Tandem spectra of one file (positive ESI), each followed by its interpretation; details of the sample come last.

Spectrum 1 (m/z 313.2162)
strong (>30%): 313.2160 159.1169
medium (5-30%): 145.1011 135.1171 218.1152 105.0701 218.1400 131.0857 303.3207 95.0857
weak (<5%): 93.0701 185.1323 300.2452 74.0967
The ion is C21H29O2+. (p = 1.00). Retention 9.1 min.
Annotated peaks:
- 313.2160 precursor
- 185.1323 C14H17+
- 159.1169 C12H15+
- 145.1011 C11H13+
- 135.1171 C10H15+
- 131.0857 C10H11+
- 105.0701 C8H9+
- 95.0857 C7H11+
- 93.0701 C7H9+

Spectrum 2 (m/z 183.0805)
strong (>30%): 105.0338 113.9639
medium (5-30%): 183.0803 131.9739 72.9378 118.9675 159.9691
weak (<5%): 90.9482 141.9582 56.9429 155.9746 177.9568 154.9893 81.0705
[M+H]+ of C13H10O: Benzophenone, O=C(c1ccccc1)c1ccccc1. Likely class: Benzene and substituted derivatives. (p = 0.92). Retention 9.1 min.
Structure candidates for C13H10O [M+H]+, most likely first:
- Benzophenone, O=C(c1ccccc1)c1ccccc1: 92%
- other: 8%
Annotated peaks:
- 183.0803 precursor
- 105.0338 C7H5O+ benzoyl

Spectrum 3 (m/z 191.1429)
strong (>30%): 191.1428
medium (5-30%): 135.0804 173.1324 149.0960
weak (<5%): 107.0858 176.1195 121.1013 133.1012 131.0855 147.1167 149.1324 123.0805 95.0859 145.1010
The ion is C13H19O+. (p = 1.00). Retention 9.2 min.
Annotated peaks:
- 191.1428 precursor
- 176.1195 C12H16O+•
- 173.1324 C13H17+ (H2O lost)
- 149.1324 C11H17+ (C2H2O lost)
- 149.0960 C10H13O+ (C3H6 lost)
- 147.1167 C11H15+ (C2H4O lost)
- 145.1010 C11H13+ (C2H6O lost)
- 135.0804 C9H11O+ (C4H8 lost)
- 133.1012 C10H13+ (C3H6O lost)
- 131.0855 C10H11+ (C3H8O lost)
- 123.0805 C8H11O+ (C5H8 lost)
- 121.1013 C9H13+ (C4H6O lost)
- 107.0858 C8H11+ (C5H8O lost)
- 95.0859 C7H11+ (C6H8O lost)

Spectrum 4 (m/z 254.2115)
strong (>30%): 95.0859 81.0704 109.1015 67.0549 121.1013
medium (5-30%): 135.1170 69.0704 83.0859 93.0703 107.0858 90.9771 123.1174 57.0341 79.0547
The ion is C15H28NO2+. (p = 1.00). Retention 8.7 min.
Annotated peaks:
- 135.1170 C10H15+
- 123.1174 C9H15+
- 121.1013 C9H13+
- 109.1015 C8H13+
- 107.0858 C8H11+
- 95.0859 C7H11+
- 93.0703 C7H9+
- 83.0859 C6H11+
- 81.0704 C6H9+
- 79.0547 C6H7+
- 69.0704 C5H9+
- 67.0549 C5H7+
- 57.0341 C3H5O+

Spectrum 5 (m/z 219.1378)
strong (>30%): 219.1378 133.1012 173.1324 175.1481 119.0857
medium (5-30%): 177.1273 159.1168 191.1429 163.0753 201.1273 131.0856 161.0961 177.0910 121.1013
The ion is C14H19O2+. (p = 1.00). Retention 9.2 min.
Annotated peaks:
- 219.1378 precursor
- 201.1273 C14H17O+ (H2O lost)
- 191.1429 C13H19O+ (CO lost)
- 177.1273 C12H17O+ (C2H2O lost)
- 177.0910 C11H13O2+ (C3H6 lost)
- 175.1481 C13H19+ (CO2 lost)
- 173.1324 C13H17+ (CH2O2 lost)
- 163.0753 C10H11O2+ (C4H8 lost)
- 161.0961 C11H13O+ (C3H6O lost)
- 159.1168 C12H15+ (C2H4O2 lost)
- 133.1012 C10H13+ (C4H6O2 lost)
- 131.0856 C10H11+ (C4H8O2 lost)
- 121.1013 C9H13+ (C5H6O2 lost)
- 119.0857 C9H11+

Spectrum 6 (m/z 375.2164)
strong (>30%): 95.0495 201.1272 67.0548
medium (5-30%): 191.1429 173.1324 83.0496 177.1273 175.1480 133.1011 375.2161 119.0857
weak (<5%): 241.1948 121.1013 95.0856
The ion is C22H31O5+. Likely class: Prenol lipids. (p = 1.00). Retention 9.2 min.
Annotated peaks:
- 375.2161 precursor
- 201.1272 C14H17O+
- 191.1429 C13H19O+
- 177.1273 C12H17O+
- 175.1480 C13H19+
- 173.1324 C13H17+
- 133.1011 C10H13+
- 119.0857 C9H11+
- 95.0495 C6H7O+
- 83.0496 C5H7O+
- 67.0548 C5H7+

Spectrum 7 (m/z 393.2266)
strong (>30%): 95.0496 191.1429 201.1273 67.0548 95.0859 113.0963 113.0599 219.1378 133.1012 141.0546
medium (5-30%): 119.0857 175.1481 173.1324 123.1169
Putatively Forskolin (C22H34O7, [M+H-H2O]+): C=CC1(C)CC(=O)C2(O)C(C)(O1)C(OC(C)=O)C(O)C1C(C)(C)CCC(O)C12C. Compound class: Lipids and lipid-like molecules / Prenol lipids. Retention 9.2 min.
Annotated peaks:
- 219.1378 C14H19O2+
- 201.1273 C14H17O+
- 191.1429 C13H19O+
- 175.1481 C13H19+
- 173.1324 C13H17+
- 141.0546 C7H9O3+
- 133.1012 C10H13+
- 123.1169 C9H15+
- 119.0857 C9H11+
- 113.0963 C7H13O+
- 113.0599 C6H9O2+
- 95.0859 C7H11+
- 95.0496 C6H7O+
- 67.0548 C5H7+

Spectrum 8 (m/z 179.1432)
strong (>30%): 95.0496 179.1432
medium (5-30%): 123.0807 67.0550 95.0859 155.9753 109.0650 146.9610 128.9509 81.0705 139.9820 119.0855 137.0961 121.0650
The ion is C12H19O+. (p = 1.00). Retention 8.9 min.
Structure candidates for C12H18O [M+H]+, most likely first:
- CCCCCCCC1=CC=CC1=O (in silico): 7%
- 3a,7,7-trimethyl-4,5,6,7a-tetrahydroinden-1-one, CC1(C)CCCC2(C)C=CC(=O)C12: 3%
- other: 90%
Annotated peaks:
- 179.1432 precursor
- 137.0961 C9H13O+ (C3H6 lost)
- 123.0807 C8H11O+ (C4H8 lost)
- 121.0650 C8H9O+ (C4H10 lost)
- 119.0855 C9H11+ (C3H8O lost)
- 109.0650 C7H9O+ (C5H10 lost)
- 95.0859 C7H11+ (C5H8O lost)
- 95.0496 C6H7O+ (C6H12 lost)
- 81.0705 C6H9+ (C6H10O lost)
- 67.0550 C5H7+

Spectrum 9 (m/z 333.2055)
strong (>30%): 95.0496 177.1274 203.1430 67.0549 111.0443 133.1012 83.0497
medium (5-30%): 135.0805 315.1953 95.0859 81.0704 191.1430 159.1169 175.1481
The ion is C20H29O4+. (p = 0.99). Retention 9.2 min.
Structure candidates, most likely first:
- C=CC1(C)CC(=O)C2(O)C(C)(O1)C(O)C=C1C(C)(C)CCC(O)C12C as [M+H-H2O]+: 30%
- Desacetylcolforsin, C=CC1(C)CC(=O)C2(O)C(C)(O1)C(O)C(O)C1C(C)(C)CCC(O)C12C as [M+H-2H2O]+: 7%
- other: 63%
Annotated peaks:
- 315.1953 C20H27O3+ (H2O lost)
- 203.1430 C14H19O+
- 191.1430 C13H19O+
- 177.1274 C12H17O+
- 175.1481 C13H19+
- 159.1169 C12H15+
- 135.0805 C9H11O+
- 133.1012 C10H13+
- 111.0443 C6H7O2+
- 95.0859 C7H11+
- 95.0496 C6H7O+
- 83.0497 C5H7O+
- 81.0704 C6H9+
- 67.0549 C5H7+

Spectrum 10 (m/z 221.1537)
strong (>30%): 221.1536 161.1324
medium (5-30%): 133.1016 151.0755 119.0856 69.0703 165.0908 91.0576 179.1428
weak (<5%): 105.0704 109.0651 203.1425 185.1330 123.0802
The ion is C14H21O2+. (p = 0.99). Retention 9.1 min.
Annotated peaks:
- 221.1536 precursor
- 203.1425 C14H19O+ (H2O lost)
- 185.1330 C14H17+ (2 H2O lost)
- 179.1428 C12H19O+ (C2H2O lost)
- 165.0908 C10H13O2+ (C4H8 lost)
- 161.1324 C12H17+ (C2H4O2 lost)
- 151.0755 C9H11O2+ (C5H10 lost)
- 133.1016 C10H13+ (C4H8O2 lost)
- 123.0802 C8H11O+ (C6H10O lost)
- 119.0856 C9H11+
- 109.0651 C7H9O+
- 105.0704 C8H9+
- 69.0703 C5H9+

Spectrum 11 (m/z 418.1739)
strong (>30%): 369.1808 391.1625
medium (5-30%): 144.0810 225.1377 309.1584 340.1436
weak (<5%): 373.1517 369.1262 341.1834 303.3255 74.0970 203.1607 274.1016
C22H25N3NaO4+; most likely C22H25N3O4 as [M+Na]+. No structure assigned. (p = 0.93). Retention 8.9 min.
Annotated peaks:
- 391.1625 C21H24N2NaO4+ (HCN lost)
- 373.1517 C21H22N2NaO3+ (CH3NO lost)
- 369.1808 C21H25N2O4+ (CNNa lost)
- 309.1584 C17H22N2NaO2+
- 144.0810 C10H10N+

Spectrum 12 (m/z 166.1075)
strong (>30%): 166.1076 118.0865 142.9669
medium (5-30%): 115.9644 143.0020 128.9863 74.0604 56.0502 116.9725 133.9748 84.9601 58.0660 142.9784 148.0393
The ion is C6H16NO4+. (p = 0.93). Retention 9.0 min.
Structure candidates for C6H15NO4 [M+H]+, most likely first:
- 2-hydroxy-N,N-bis(2-hydroxyethyl)ethanamine oxide, [O-][N+](CCO)(CCO)CCO: 48%
- other: 52%
Annotated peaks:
- 166.1076 precursor
- 118.0865 C5H12NO2+ (CH4O2 lost)
- 74.0604 C3H8NO+ (C3H8O3 lost)
- 58.0660 C3H8N+
- 56.0502 C3H6N+

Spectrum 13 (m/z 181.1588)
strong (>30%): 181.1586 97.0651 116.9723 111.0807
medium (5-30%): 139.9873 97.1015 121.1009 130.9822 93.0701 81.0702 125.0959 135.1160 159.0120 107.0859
The ion is C12H21O+. Likely class: Organooxygen compounds. (p = 1.00). Retention 9.1 min.
Annotated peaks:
- 181.1586 precursor
- 135.1160 C10H15+ (C2H6O lost)
- 125.0959 C8H13O+ (C4H8 lost)
- 121.1009 C9H13+ (C3H8O lost)
- 111.0807 C7H11O+ (C5H10 lost)
- 107.0859 C8H11+ (C4H10O lost)
- 97.1015 C7H13+ (C5H8O lost)
- 97.0651 C6H9O+ (C6H12 lost)
- 93.0701 C7H9+ (C5H12O lost)
- 81.0702 C6H9+

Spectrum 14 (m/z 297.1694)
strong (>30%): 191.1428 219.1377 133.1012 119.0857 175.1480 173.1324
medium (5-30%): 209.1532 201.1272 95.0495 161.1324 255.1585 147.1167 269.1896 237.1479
The ion is C16H25O5+. (p = 0.99). Retention 9.2 min.
Annotated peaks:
- 255.1585 C14H23O4+ (C2H2O lost)
- 237.1479 C14H21O3+ (C2H4O2 lost)
- 219.1377 C14H19O2+ (C2H6O3 lost)
- 209.1532 C13H21O2+ (C3H4O3 lost)
- 201.1272 C14H17O+ (C2H8O4 lost)
- 191.1428 C13H19O+
- 175.1480 C13H19+
- 173.1324 C13H17+
- 161.1324 C12H17+
- 147.1167 C11H15+
- 133.1012 C10H13+
- 119.0857 C9H11+
- 95.0495 C6H7O+

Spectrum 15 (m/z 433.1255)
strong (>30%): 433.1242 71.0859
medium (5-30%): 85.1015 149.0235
C23H22NaO7+; most likely C23H22O7 as [M+Na]+. No structure assigned. Another ion of the same compound would help confirm this. (p = 0.92). Retention 9.2 min.
Annotated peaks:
- 433.1242 precursor
- 149.0235 C8H5O3+
- 85.1015 C6H13+
- 71.0859 C5H11+

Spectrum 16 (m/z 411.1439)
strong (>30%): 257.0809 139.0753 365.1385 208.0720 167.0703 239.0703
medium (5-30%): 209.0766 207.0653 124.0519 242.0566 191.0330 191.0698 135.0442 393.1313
C23H23O7+; most likely C23H22O7 as [M+H]+. No structure assigned. (p = 0.99). Retention 9.2 min.
Structure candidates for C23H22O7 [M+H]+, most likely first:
- Tephrosin, COc1cc2c(cc1OC)C1(O)C(=O)c3ccc4c(c3OC1CO2)C=CC(C)(C)O4: 28%
- alpha-Toxicarol, COc1cc2c(cc1OC)C1C(=O)c3c(O)cc4c(c3OC1CO2)C=CC(C)(C)O4: 12%
- [IIN-based: Match], C=C(C)C1Cc2c(ccc3c2OC2COc4cc(OC)c(OC)cc4C2(O)C3=O)O1: 9%
- COc1cc2c(cc1OC)C1C(=O)c3ccc4c(c3OC1C(O)O2)C=CC(C)(C)O4: 8%
- Sarcolobine, COc1cc2c(cc1OC)C1(O)C(=O)c3ccc4c(c3OC1CO2)C1C(O4)C1(C)C: 7%
- other: 36%
Annotated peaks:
- 365.1385 C22H21O5+ (CH2O2 lost)
- 257.0809 C15H13O4+
- 239.0703 C15H11O3+
- 207.0653 C11H11O4+
- 191.0698 C11H11O3+
- 167.0703 C9H11O3+
- 139.0753 C8H11O2+
- 135.0442 C8H7O2+
- 124.0519 C7H8O2+•

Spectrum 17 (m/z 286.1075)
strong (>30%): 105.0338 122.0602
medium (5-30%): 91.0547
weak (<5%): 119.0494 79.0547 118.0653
[M+H]+ of N-Benzoyl-(2R,3S)-3-phenylisoserine (C16H15NO4); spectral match. O=C(NC(c1ccccc1)C(O)C(=O)O)c1ccccc1. Retention 8.7 min.
Annotated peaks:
- 122.0602 C7H8NO+ from *NC(=O)c1ccccc1
- 119.0494 C8H7O+
- 118.0653 C8H8N+
- 105.0338 C7H5O+ benzoyl
- 91.0547 C7H7+ benzyl/tropylium
- 79.0547 C6H7+ from *c1ccccc1

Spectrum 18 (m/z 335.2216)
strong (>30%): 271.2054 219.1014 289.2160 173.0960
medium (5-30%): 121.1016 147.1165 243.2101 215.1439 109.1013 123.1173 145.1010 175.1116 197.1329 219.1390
C20H31O4+; most likely C20H30O4 as [M+H]+. No structure assigned. (p = 0.85). Retention 8.3 min.
Annotated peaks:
- 289.2160 C19H29O2+ (CH2O2 lost)
- 271.2054 C19H27O+ (CH2O2 + H2O lost)
- 243.2101 C18H27+ (C2H4O4 lost)
- 219.1390 C14H19O2+
- 219.1014 C13H15O3+
- 215.1439 C15H19O+
- 175.1116 C12H15O+
- 173.0960 C12H13O+
- 147.1165 C11H15+
- 145.1010 C11H13+
- 123.1173 C9H15+
- 121.1016 C9H13+
- 109.1013 C8H13+

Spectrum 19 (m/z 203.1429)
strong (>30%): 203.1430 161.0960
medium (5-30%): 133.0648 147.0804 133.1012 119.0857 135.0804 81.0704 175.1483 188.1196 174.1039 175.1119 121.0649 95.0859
The ion is C14H19O+. (p = 0.98). Retention 9.2 min.
Annotated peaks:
- 203.1430 precursor
- 188.1196 C13H16O+•
- 175.1483 C13H19+ (CO lost)
- 175.1119 C12H15O+ (C2H4 lost)
- 174.1039 C12H14O+•
- 161.0960 C11H13O+ (C3H6 lost)
- 147.0804 C10H11O+ (C4H8 lost)
- 135.0804 C9H11O+ (C5H8 lost)
- 133.1012 C10H13+ (C4H6O lost)
- 133.0648 C9H9O+ (C5H10 lost)
- 121.0649 C8H9O+ (C6H10 lost)
- 119.0857 C9H11+ (C5H8O lost)
- 95.0859 C7H11+
- 81.0704 C6H9+

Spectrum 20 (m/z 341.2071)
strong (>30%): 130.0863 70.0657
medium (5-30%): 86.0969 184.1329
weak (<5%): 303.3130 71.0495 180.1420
C17H29N2O5+; most likely C17H28N2O5 as [M+H]+. No structure assigned. Likely class: Carboxylic acids and derivatives. (p = 0.98). Retention 8.2 min.
Annotated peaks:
- 184.1329 C10H18NO2+
- 130.0863 C6H12NO2+
- 86.0969 C5H12N+
- 70.0657 C4H8N+

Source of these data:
Acquired on: Q Exactive HF
Study design: Test data set of natural product standards analysed by DDA LC-MS/MS for a mass spectrometry seminar. Runs are replicate injections at one concentration with stepped collision energy.
Preparation in this study: Natural product standards at 5 ug/mL; DDA LC-MS/MS on Q Exactive HF with stepped normalized collision energy 20-30-40.
Material: natural product standards
Dose: 5 ug/mL
Run type: standard
Method: DDA, stepped NCE 20-30-40, Q Exactive HF
Title: CMFI Mass Spec Seminar Test Data
Keywords: Natural Products
